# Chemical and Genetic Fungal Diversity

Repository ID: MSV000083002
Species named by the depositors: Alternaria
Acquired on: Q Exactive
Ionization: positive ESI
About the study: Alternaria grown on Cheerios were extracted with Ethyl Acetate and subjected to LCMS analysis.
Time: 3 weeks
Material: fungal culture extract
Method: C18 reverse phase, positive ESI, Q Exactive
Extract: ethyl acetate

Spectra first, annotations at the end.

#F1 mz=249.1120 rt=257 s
1) 67.0543,30 = C5H7+
2) 95.0490,100 = C6H7O+
3) 96.0523,4
4) 181.0494,22 = C9H9O4+ loss of C5H8
5) 181.0853,7 = C10H13O3+ loss of C4H4O
6) 189.0908,3
7) 203.1065,2
8) 207.0650,7 = C11H11O4+ loss of C3H6
9) 231.1013,2
10) 249.1119,14 = C14H17O4+ (precursor)
#F2 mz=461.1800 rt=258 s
1) 67.0543,21 = C5H7+
2) 85.0647,2
3) 95.0490,100 = C6H7O+
4) 96.0524,4
5) 113.0595,2
6) 137.0596,8 = C8H9O2+
7) 155.0700,4
8) 165.0544,5 = C9H9O3+
9) 177.0545,2
10) 179.0699,2
11) 183.0650,5 = C9H11O4+
12) 193.0494,3
13) 195.0650,4 = C10H11O4+
14) 203.0700,4 = C12H11O3+
15) 203.1062,2
16) 205.0859,3
17) 205.1220,8 = C13H17O2+
18) 215.1062,3
19) 231.1012,2
20) 233.1169,28 = C14H17O3+
21) 234.1201,3
22) 249.1117,5 = C14H17O4+
23) 251.1274,20 = C14H19O4+
24) 265.1585,3
25) 283.1687,3
26) 301.1792,8 = C19H25O3+
27) 349.1277,6 = C18H21O7+
28) 375.1062,3
29) 393.1180,2
30) 397.1636,2
31) 425.1588,9 = C24H25O7+ loss of 2 H2O
32) 443.1695,27 = C24H27O8+ loss of H2O
33) 443.2694,4
34) 444.1732,4
35) 461.1810,9 = C24H29O9+ (precursor)
#F3 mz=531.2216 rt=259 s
1) 65.0386,2
2) 67.0543,23 = C5H7+
3) 83.0127,2
4) 95.0491,100 = C6H7O+
5) 96.0524,5
6) 109.0284,3
7) 135.0441,2
8) 137.0597,2
9) 165.0546,4
10) 177.0545,2
11) 181.0494,4 = C9H9O4+
12) 189.0909,2
13) 191.0698,2
14) 200.1067,3
15) 203.0699,3
16) 203.1066,2
17) 205.1223,5 = C13H17O2+
18) 207.0653,2
19) 217.0858,2
20) 231.1014,3
21) 233.1170,14 = C14H17O3+
22) 245.0806,3
23) 247.0961,5 = C14H15O4+
24) 249.1118,7 = C14H17O4+
25) 250.1158,3
26) 251.1277,11 = C14H19O4+
27) 263.0911,4
28) 401.1593,4 = C22H25O7+
29) 477.1911,2
30) 495.2015,10 = C28H31O8+ loss of 2 H2O
31) 513.2126,10 = C28H33O9+ loss of H2O
32) 531.2239,3 = C28H35O10+ (precursor)
#F4 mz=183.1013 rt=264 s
1) 55.0545,4 = C4H7+
2) 67.0543,2 = C5H7+
3) 72.0807,1
4) 73.0647,1 = C4H9O+
5) 79.0542,1 = C6H7+
6) 81.0698,2 = C6H9+
7) 83.0490,2 = C5H7O+
8) 91.0541,1 = C7H7+ loss of C3H8O3
9) 93.0334,2 = C6H5O+ loss of C4H10O2
10) 93.0698,3 = C7H9+ loss of C3H6O3
11) 95.0491,3 = C6H7O+ loss of C4H8O2
12) 95.0854,8 = C7H11+ loss of C3H4O3
13) 96.0887,1
14) 97.0647,2 = C6H9O+ loss of C4H6O2
15) 100.0757,1
16) 109.0647,1 = C7H9O+ loss of C3H6O2
17) 109.1011,2 = C8H13+ loss of C2H2O3
18) 111.0439,12 = C6H7O2+ loss of C4H8O
19) 119.0854,3 = C9H11+ loss of CH2O2 + H2O
20) 121.0647,1 = C8H9O+ loss of C2H6O2
21) 123.0439,14 = C7H7O2+ loss of C3H8O
22) 123.0682,1
23) 123.0802,6 = C8H11O+ loss of C2H4O2
24) 124.0468,1
25) 125.0596,4 = C7H9O2+ loss of C3H6O
26) 137.0595,1 = C8H9O2+ loss of C2H6O
27) 137.0959,3 = C9H13O+ loss of CH2O2
28) 139.0752,3 = C8H11O2+ loss of C2H4O
29) 141.0545,1 = C7H9O3+ loss of C3H6
30) 141.0908,2 = C8H13O2+ loss of C2H2O
31) 147.0803,2 = C10H11O+ loss of 2 H2O
32) 165.0554,1
33) 165.0908,12 = C10H13O2+ loss of H2O
34) 167.0701,1 = C9H11O3+ loss of CH4
35) 168.0654,1
36) 183.1014,100 = C10H15O3+ (precursor)
#F5 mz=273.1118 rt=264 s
1) 55.0545,8 = C4H7+
2) 79.0541,12 = C6H7+
3) 81.0698,100 = C6H9+
4) 105.0698,18 = C8H9+
5) 109.0647,3
6) 123.0437,3
7) 149.0595,9 = C9H9O2+
8) 151.0388,9 = C8H7O3+
9) 161.0595,6 = C10H9O2+
10) 163.0387,8 = C9H7O3+
11) 163.0751,4
12) 165.0544,4
13) 175.0387,4 = C10H7O3+ loss of C6H10O
14) 177.0204,4
15) 177.0543,78 = C10H9O3+ loss of C6H8O
16) 178.0576,4
17) 179.0336,12 = C9H7O4+ loss of C7H10
18) 181.0493,5 = C9H9O4+ loss of C7H8
19) 189.0544,47 = C11H9O3+ loss of C5H8O
20) 190.0614,6
21) 191.0700,12 = C11H11O3+ loss of C5H6O
22) 193.0493,100 = C10H9O4+ loss of C6H8
23) 194.0527,5
24) 198.0673,4
25) 199.0750,7 = C13H11O2+ loss of C3H6O2
26) 203.0337,4
27) 203.0699,5 = C12H11O3+ loss of C4H6O
28) 205.0493,73 = C11H9O4+ loss of C5H8
29) 206.0525,4
30) 212.0828,3
31) 219.0647,10 = C12H11O4+ loss of C4H6
32) 227.1062,16 = C15H15O2+ loss of CH2O2
33) 231.0650,4 = C13H11O4+ loss of C3H6
34) 245.1169,30 = C15H17O3+ loss of CO
35) 255.1012,14 = C16H15O3+ loss of H2O
36) 273.1115,63 = C16H17O4+ (precursor)
#F6 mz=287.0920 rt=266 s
1) 81.0698,9 = C6H9+
2) 86.0599,7
3) 95.0490,8 = C6H7O+
4) 95.0855,3
5) 109.0647,8 = C7H9O+
6) 113.0596,12 = C6H9O2+
7) 119.0490,3 = C8H7O+
8) 123.0439,5 = C7H7O2+
9) 137.0596,16 = C8H9O2+
10) 151.0388,3 = C8H7O3+
11) 163.0387,5 = C9H7O3+
12) 171.0801,3 = C12H11O+
13) 179.0338,3 = C9H7O4+
14) 185.0959,3 = C13H13O+
15) 187.0751,7 = C12H11O2+
16) 192.0416,3
17) 195.0802,6 = C14H11O+ loss of C2H4O4
18) 197.0560,3
19) 198.0674,4 = C13H10O2+•
20) 199.0388,4 = C12H7O3+ loss of C4H8O2
21) 199.0752,7 = C13H11O2+ loss of C3H4O3
22) 205.0492,6 = C11H9O4+ loss of C5H6O
23) 207.0285,4 = C10H7O5+ loss of C6H8
24) 213.0907,21 = C14H13O2+ loss of C2H2O3
25) 215.0699,18 = C13H11O3+ loss of C3H4O2
26) 223.0751,5 = C15H11O2+ loss of CH2O2 + H2O
27) 227.0700,4 = C14H11O3+ loss of C2H4O2
28) 231.0285,23 = C12H7O5+ loss of C4H8
29) 241.0856,35 = C15H13O3+ loss of CH2O2
30) 242.0891,3
31) 243.0649,15 = C14H11O4+ loss of C2H4O
32) 245.0804,3 = C14H13O4+ loss of C2H2O
33) 251.0700,4 = C16H11O3+ loss of 2 H2O
34) 259.0962,13 = C15H15O4+ loss of CO
35) 269.0805,15 = C16H13O4+ loss of H2O
36) 287.0905,100 = C16H15O5+ (precursor)
#F7 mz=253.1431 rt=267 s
1) 55.0181,21 = C3H3O+
2) 69.0699,87 = C5H9+
3) 83.0490,5 = C5H7O+
4) 93.0697,5 = C7H9+
5) 95.0490,3
6) 97.0647,68 = C6H9O+
7) 99.0441,4 = C5H7O2+
8) 107.0854,5 = C8H11+
9) 109.0647,11 = C7H9O+
10) 111.0802,9 = C7H11O+
11) 121.0647,4 = C8H9O+
12) 123.0438,4 = C7H7O2+
13) 125.0598,5 = C7H9O2+
14) 125.0959,93 = C8H13O+
15) 126.0992,4
16) 133.1009,7 = C10H13+
17) 135.0802,6 = C9H11O+
18) 137.0596,40 = C8H9O2+
19) 139.0751,32 = C8H11O2+
20) 151.1114,4
21) 155.0700,4 = C8H11O3+ loss of C6H10O
22) 161.0956,4 = C11H13O+ loss of C3H8O3
23) 163.1477,8 = C12H19+ loss of C2H2O4
24) 165.0544,54 = C9H9O3+ loss of C5H12O
25) 166.0575,4
26) 179.1064,19 = C11H15O2+ loss of C3H6O2
27) 183.0649,41 = C9H11O4+ loss of C5H10
28) 189.1271,4 = C13H17O+ loss of CH2O2 + H2O
29) 191.1425,4 = C13H19O+ loss of CH2O3
30) 193.0856,5 = C11H13O3+ loss of C3H8O
31) 201.0755,38
32) 207.1376,5 = C13H19O2+ loss of CH2O2
33) 217.1219,5 = C14H17O2+ loss of 2 H2O
34) 235.1325,50 = C14H19O3+ loss of H2O
35) 236.1357,4
36) 253.1430,100 = C14H21O4+ (precursor)
#F8 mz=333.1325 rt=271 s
1) 67.0543,31 = C5H7+
2) 69.0699,4 = C5H9+
3) 81.0334,4
4) 81.0698,13 = C6H9+
5) 95.0490,100 = C6H7O+
6) 95.0854,14 = C7H11+
7) 96.0523,4
8) 99.0803,4 = C6H11O+
9) 109.0647,3
10) 123.0439,5 = C7H7O2+
11) 123.0803,11 = C8H11O+
12) 130.0498,4
13) 137.0596,6 = C8H9O2+
14) 144.0806,21
15) 147.0802,3
16) 169.0495,4
17) 175.0751,11 = C11H11O2+
18) 177.0543,6 = C10H9O3+
19) 187.1114,3
20) 193.0494,9 = C10H9O4+
21) 195.0287,3
22) 203.0702,4
23) 203.1064,4
24) 205.0494,5 = C11H9O4+
25) 211.1114,4 = C15H15O+
26) 219.0286,11 = C11H7O5+
27) 227.1051,3
28) 227.1177,4
29) 229.1219,15 = C15H17O2+
30) 245.1169,5 = C15H17O3+ loss of C3H4O3
31) 273.1118,24 = C16H17O4+ loss of C2H4O2
32) 275.1395,3
33) 287.0905,3
34) 291.1224,12 = C16H19O5+ loss of C2H2O
35) 315.1216,13 = C18H19O5+ loss of H2O
36) 333.1323,15 = C18H21O6+ (precursor)
#F9 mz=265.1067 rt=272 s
1) 67.0542,25 = C5H7+
2) 69.0698,7 = C5H9+
3) 71.0491,10 = C4H7O+
4) 83.0126,7 = C4H3O2+
5) 95.0490,100 = C6H7O+
6) 109.1010,3
7) 123.0802,7 = C8H11O+
8) 125.0595,5 = C7H9O2+
9) 127.0388,4
10) 137.0596,6 = C8H9O2+
11) 137.0959,11 = C9H13O+
12) 139.0751,8 = C8H11O2+
13) 151.0751,23 = C9H11O2+
14) 153.0544,10 = C8H9O3+
15) 153.0906,7 = C9H13O2+
16) 165.0543,5 = C9H9O3+
17) 168.0777,4
18) 177.0544,8 = C10H9O3+ loss of C4H8O2
19) 179.0340,8 = C9H7O4+ loss of C5H10O
20) 179.0699,22 = C10H11O3+ loss of C4H6O2
21) 191.0700,4
22) 191.1064,5 = C12H15O2+ loss of C2H2O3
23) 195.0650,5 = C10H11O4+ loss of C4H6O
24) 197.0442,9 = C9H9O5+ loss of C5H8
25) 197.0805,19 = C10H13O4+ loss of C4H4O
26) 201.0907,4 = C13H13O2+ loss of CH2O2 + H2O
27) 203.1063,6 = C13H15O2+ loss of CH2O3
28) 203.1426,6
29) 205.0855,4 = C12H13O3+ loss of C2H4O2
30) 215.0910,16 = C10H15O5+ loss of C4H2
31) 219.1012,8 = C13H15O3+ loss of CH2O2
32) 223.0960,10 = C12H15O4+ loss of C2H2O
33) 229.0855,14 = C14H13O3+ loss of 2 H2O
34) 247.0962,18 = C14H15O4+ loss of H2O
35) 247.1326,6
36) 265.1070,15 = C14H17O5+ (precursor)
#F10 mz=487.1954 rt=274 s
1) 67.0542,21 = C5H7+
2) 95.0490,100 = C6H7O+
3) 96.0523,4
4) 137.0595,3
5) 155.0701,3
6) 163.0750,3
7) 165.0542,3
8) 165.0908,2
9) 175.0748,2
10) 177.0908,2
11) 181.0490,2
12) 181.0855,4
13) 187.1115,2
14) 191.0699,5 = C11H11O3+
15) 193.0857,11 = C11H13O3+
16) 195.1009,2
17) 203.0699,2
18) 205.1220,10 = C13H17O2+
19) 209.0806,4
20) 215.1064,3
21) 219.0648,8 = C12H11O4+
22) 221.0805,9 = C12H13O4+
23) 233.1169,29 = C14H17O3+
24) 234.1199,2
25) 237.0753,5 = C12H13O5+
26) 239.0908,15 = C12H15O5+
27) 247.0959,6 = C14H15O4+
28) 249.1117,4 = C14H17O4+
29) 251.1273,27 = C14H19O4+
30) 252.1302,2
31) 375.1430,17 = C20H23O7+
32) 441.1899,3
33) 451.1717,2
34) 469.1844,25 = C26H29O8+ loss of H2O
35) 470.1875,4
36) 487.1953,35 = C26H31O9+ (precursor)
#F11 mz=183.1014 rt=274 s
1) 55.0181,1 = C3H3O+
2) 55.0545,3 = C4H7+
3) 67.0543,2 = C5H7+
4) 72.0807,1
5) 73.0647,1 = C4H9O+
6) 79.0541,1 = C6H7+
7) 81.0698,1 = C6H9+
8) 83.0490,2 = C5H7O+
9) 91.0541,1 = C7H7+ loss of C3H8O3
10) 93.0334,2 = C6H5O+ loss of C4H10O2
11) 93.0698,2 = C7H9+ loss of C3H6O3
12) 95.0490,2 = C6H7O+ loss of C4H8O2
13) 95.0854,3 = C7H11+ loss of C3H4O3
14) 97.0647,1 = C6H9O+ loss of C4H6O2
15) 100.0756,1
16) 105.0695,1 = C8H9+ loss of C2H6O3
17) 109.0648,1 = C7H9O+ loss of C3H6O2
18) 109.1010,2 = C8H13+ loss of C2H2O3
19) 111.0439,12 = C6H7O2+ loss of C4H8O
20) 113.9637,1
21) 119.0854,3 = C9H11+ loss of CH2O2 + H2O
22) 122.0598,1
23) 123.0438,12 = C7H7O2+ loss of C3H8O
24) 123.0676,2
25) 123.0802,4 = C8H11O+ loss of C2H4O2
26) 124.0475,1
27) 125.0596,3 = C7H9O2+ loss of C3H6O
28) 137.0959,3 = C9H13O+ loss of CH2O2
29) 139.0629,1
30) 139.0752,3 = C8H11O2+ loss of C2H4O
31) 141.0544,1 = C7H9O3+ loss of C3H6
32) 147.0801,2 = C10H11O+ loss of 2 H2O
33) 154.0862,1
34) 165.0908,11 = C10H13O2+ loss of H2O
35) 167.0701,2 = C9H11O3+ loss of CH4
36) 183.1013,100 = C10H15O3+ (precursor)
#F12 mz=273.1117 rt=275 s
1) 55.0545,7 = C4H7+
2) 70.0651,3
3) 79.0541,11 = C6H7+
4) 81.0698,93 = C6H9+
5) 105.0697,18 = C8H9+
6) 123.0439,3
7) 149.0595,7 = C9H9O2+
8) 151.0387,10 = C8H7O3+
9) 161.0594,6 = C10H9O2+
10) 163.0387,7 = C9H7O3+
11) 163.0750,4
12) 165.0545,3
13) 177.0203,4
14) 177.0543,70 = C10H9O3+ loss of C6H8O
15) 178.0579,4
16) 179.0336,12 = C9H7O4+ loss of C7H10
17) 181.0491,5 = C9H9O4+ loss of C7H8
18) 189.0544,43 = C11H9O3+ loss of C5H8O
19) 190.0609,6
20) 191.0700,11 = C11H11O3+ loss of C5H6O
21) 193.0493,100 = C10H9O4+ loss of C6H8
22) 194.0528,5
23) 198.0670,4
24) 199.0750,6 = C13H11O2+ loss of C3H6O2
25) 203.0334,4
26) 203.0697,5 = C12H11O3+ loss of C4H6O
27) 205.0492,71 = C11H9O4+ loss of C5H8
28) 206.0526,4
29) 212.0828,3
30) 219.0646,9 = C12H11O4+ loss of C4H6
31) 227.1060,18 = C15H15O2+ loss of CH2O2
32) 231.0640,4 = C13H11O4+ loss of C3H6
33) 236.1639,4
34) 245.1167,35 = C15H17O3+ loss of CO
35) 255.1010,14 = C16H15O3+ loss of H2O
36) 273.1115,69 = C16H17O4+ (precursor)
#F13 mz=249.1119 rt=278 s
1) 67.0543,30 = C5H7+
2) 83.0126,4
3) 95.0490,100 = C6H7O+
4) 96.0523,4
5) 153.0543,4
6) 181.0493,25 = C9H9O4+ loss of C5H8
7) 181.0852,8 = C10H13O3+ loss of C4H4O
8) 189.0907,3
9) 203.1065,5 = C13H15O2+ loss of CH2O2
10) 207.0650,7 = C11H11O4+ loss of C3H6
11) 207.1013,3
12) 231.1015,4 = C14H15O3+ loss of H2O
13) 249.1118,25 = C14H17O4+ (precursor)
#F14 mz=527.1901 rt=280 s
1) 65.0387,3
2) 67.0543,28 = C5H7+
3) 95.0490,100 = C6H7O+
4) 96.0523,4
5) 135.0439,4 = C8H7O2+
6) 165.0542,4
7) 169.0493,4 = C8H9O4+
8) 175.0751,3
9) 175.1119,2
10) 181.0494,7 = C9H9O4+
11) 203.0701,2
12) 203.1063,6 = C13H15O2+
13) 207.0650,4
14) 213.0908,2
15) 217.0856,3
16) 229.0860,2
17) 231.0659,3
18) 231.1012,11 = C14H15O3+
19) 233.1168,6 = C14H17O3+
20) 249.1117,7 = C14H17O4+
21) 259.0961,4
22) 261.0746,2
23) 271.0950,2
24) 273.1097,7
25) 285.1112,3
26) 287.0918,4
27) 331.0815,4
28) 343.1540,5 = C20H23O5+
29) 372.1555,2
30) 453.1924,2
31) 469.1482,3
32) 481.1851,6 = C27H29O8+ loss of CH2O2
33) 491.1660,3
34) 509.1767,15
35) 510.1797,2
36) 527.1885,47 = C28H31O10+ (precursor)
#F15 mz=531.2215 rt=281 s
1) 67.0542,20 = C5H7+
2) 95.0490,100 = C6H7O+
3) 96.0523,4
4) 99.0440,3
5) 109.0283,4 = C6H5O2+
6) 137.0596,5 = C8H9O2+
7) 155.0700,8 = C8H11O3+
8) 163.0749,2
9) 165.0543,6 = C9H9O3+
10) 165.0904,3
11) 175.0752,3
12) 177.0908,4
13) 181.0492,4 = C9H9O4+
14) 191.0699,6 = C11H11O3+
15) 203.1063,3
16) 205.1220,7 = C13H17O2+
17) 207.0649,3
18) 215.1062,3
19) 217.0856,6 = C13H13O3+
20) 219.1012,5 = C13H15O3+
21) 231.1012,4
22) 233.1168,25 = C14H17O3+
23) 237.1116,9 = C13H17O4+
24) 247.0960,10 = C14H15O4+
25) 249.1115,4 = C14H17O4+
26) 251.1273,19 = C14H19O4+
27) 263.0909,6 = C14H15O5+
28) 265.1068,4 = C14H17O5+
29) 273.1118,4 = C16H17O4+
30) 283.1172,22 = C14H19O6+
31) 413.1594,2
32) 419.1692,7 = C22H27O8+
33) 495.1998,9 = C28H31O8+ loss of 2 H2O
34) 513.2108,23 = C28H33O9+ loss of H2O
35) 514.2148,4
36) 531.2219,16 = C28H35O10+ (precursor)
#F16 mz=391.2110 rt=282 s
1) 57.0701,6 = C4H9+
2) 59.0494,3
3) 67.0543,9 = C5H7+
4) 71.0855,10 = C5H11+
5) 74.0236,3
6) 95.0490,29 = C6H7O+
7) 95.0855,3
8) 99.0439,3
9) 99.0804,3
10) 119.0854,5 = C9H11+
11) 121.1010,3
12) 125.0960,3
13) 133.1009,3
14) 135.0803,4
15) 141.0545,9 = C7H9O3+
16) 149.0232,64 = C8H5O3+
17) 153.0544,100 = C8H9O3+
18) 154.0577,5
19) 161.0959,7 = C11H13O+
20) 163.1115,5 = C11H15O+
21) 167.0336,9 = C8H7O4+
22) 181.1221,4
23) 203.1069,3
24) 203.1429,8 = C14H19O+
25) 221.1532,6 = C14H21O2+
26) 233.1167,4 = C14H17O3+
27) 249.1114,3
28) 257.1532,6 = C17H21O2+
29) 287.0915,3
30) 315.1582,6 = C19H23O4+ loss of C3H8O2
31) 333.1692,8 = C19H25O5+ loss of C3H6O
32) 354.2632,3
33) 355.1896,5 = C22H27O4+ loss of 2 H2O
34) 373.2007,20 = C22H29O5+ loss of H2O
35) 374.2041,3
36) 391.2109,79 = C22H31O6+ (precursor)
#F17 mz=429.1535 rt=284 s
1) 57.0338,3
2) 67.0543,24 = C5H7+
3) 83.0125,2
4) 95.0490,100 = C6H7O+
5) 96.0523,5
6) 107.0490,5 = C7H7O+
7) 123.0439,3
8) 135.0440,4 = C8H7O2+
9) 144.0806,2
10) 151.0387,10 = C8H7O3+
11) 151.0751,4
12) 153.0544,3
13) 165.0544,12 = C9H9O3+
14) 165.0908,6 = C10H13O2+
15) 175.0750,3
16) 177.0907,2
17) 181.0492,6 = C9H9O4+
18) 187.1117,3
19) 189.0906,4 = C12H13O2+
20) 191.0700,5 = C11H11O3+
21) 203.1063,4 = C13H15O2+
22) 205.1219,4 = C13H17O2+
23) 215.1064,8 = C14H15O2+
24) 217.0855,3
25) 231.1012,4
26) 233.1169,84 = C14H17O3+
27) 234.1203,7
28) 249.1117,8 = C14H17O4+
29) 269.0806,2
30) 269.1896,2
31) 343.1167,3
32) 383.1468,5
33) 398.2764,8
34) 410.2767,3
35) 411.1395,4
36) 429.1525,17 = C23H25O8+ (precursor)
#F18 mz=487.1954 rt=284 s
1) 67.0542,21 = C5H7+
2) 95.0490,100 = C6H7O+
3) 96.0523,5
4) 137.0595,3
5) 147.0802,4 = C10H11O+
6) 165.0542,4 = C9H9O3+
7) 165.0906,4 = C10H13O2+
8) 175.0750,4
9) 181.0493,7 = C9H9O4+
10) 181.0852,4
11) 189.0908,3
12) 191.0699,4
13) 193.0856,42 = C11H13O3+
14) 194.0892,3
15) 203.0702,3
16) 203.1064,3
17) 207.0651,3
18) 207.1011,3
19) 209.0804,3
20) 217.0856,4
21) 219.0648,3
22) 221.0804,23 = C12H13O4+
23) 231.1013,4 = C14H15O3+
24) 232.1086,3
25) 233.1167,10 = C14H17O3+
26) 237.0752,4
27) 239.0909,57 = C12H15O5+
28) 240.0944,4
29) 247.0960,5 = C14H15O4+
30) 249.1116,13 = C14H17O4+
31) 251.1276,4 = C14H19O4+
32) 375.1433,2
33) 401.1211,3
34) 407.1841,3
35) 469.1840,14 = C26H29O8+ loss of H2O
36) 487.1950,20 = C26H31O9+ (precursor)

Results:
F1 (249.1120): Composition C14H17O4+; not identified further. Estimated probability 1.00.
F2 (461.1800): Composition C24H29O9+; not identified further.
F3 (531.2216): Composition C28H35O10+; not identified further.
F4 (183.1013): Composition C10H15O3+; not identified further.
F5 (273.1118): Composition C16H17O4+; not identified further. Estimated probability 1.00.
F6 (287.0920): Composition C16H15O5+; not identified further. Estimated probability 1.00.
Possible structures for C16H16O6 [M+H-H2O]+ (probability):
- Coryoctalactone E, CC(O)CC=CC1=CC(=O)c2c(O)cc(O)cc2CC(=O)O1, p=0.10
- other, p=0.90
F7 (253.1431): C14H21O4+; most likely C14H20O4 as [M+H]+. No structure assigned.
Possible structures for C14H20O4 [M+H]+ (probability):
- 4-hydroxy-3,5-dimethyl-5-[(E)-3-oxooct-6-enyl]furan-2-one, CC=CCCC(=O)CCC1(C)OC(=O)C(C)=C1O, p=0.10
- other, p=0.90
F8 (333.1325): Composition C18H21O6+; not identified further. Estimated probability 0.99.
F9 (265.1067): Composition C14H17O5+; not identified further.
F10 (487.1954): Composition C26H31O9+; not identified further.
F11 (183.1014): Composition C10H15O3+; not identified further.
F12 (273.1117): Composition C16H17O4+; not identified further. Estimated probability 1.00.
F13 (249.1119): Composition C14H17O4+; not identified further. Estimated probability 1.00.
F14 (527.1901): Composition C28H31O10+; not identified further. Estimated probability 1.00.
F15 (531.2215): Composition C28H35O10+; not identified further. Estimated probability 1.00.
F16 (391.2110): Composition C22H31O6+; not identified further.
F17 (429.1535): Composition C23H25O8+; not identified further.
F18 (487.1954): Composition C26H31O9+; not identified further.
